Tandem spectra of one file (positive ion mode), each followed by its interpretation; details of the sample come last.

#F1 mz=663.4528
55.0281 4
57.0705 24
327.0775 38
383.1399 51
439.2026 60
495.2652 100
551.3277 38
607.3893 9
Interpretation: Not annotated. tR 385 s.

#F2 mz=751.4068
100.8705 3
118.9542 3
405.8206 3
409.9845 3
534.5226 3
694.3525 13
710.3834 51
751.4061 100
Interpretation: Unassigned. tR 452 s.

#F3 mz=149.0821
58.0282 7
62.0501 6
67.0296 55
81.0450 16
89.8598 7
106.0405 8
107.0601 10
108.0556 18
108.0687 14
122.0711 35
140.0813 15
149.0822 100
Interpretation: Composition C7H9N4+; not identified further. tR 454 s.
Peak formulas, by exact mass: 67.0296 = C3H3N2+ (C4H6N2 lost); 81.0450 = C4H5N2+ (C3H4N2 lost); 106.0405 = C5H4N3+ (C2H5N lost); 107.0601 = C6H7N2+ (CH2N2 lost); 108.0556 = C5H6N3+ (C2H3N lost); 108.0687 = C6H8N2+•; 122.0711 = C6H8N3+ (HCN lost); 149.0822 = precursor

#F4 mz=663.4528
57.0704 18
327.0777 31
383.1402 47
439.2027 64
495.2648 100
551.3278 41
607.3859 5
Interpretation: Unknown. tR 390 s.

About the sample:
Instrument: Q Exactive HF
Preparation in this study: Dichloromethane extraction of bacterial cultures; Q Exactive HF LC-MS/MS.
Sample: run type: pooled QC
Data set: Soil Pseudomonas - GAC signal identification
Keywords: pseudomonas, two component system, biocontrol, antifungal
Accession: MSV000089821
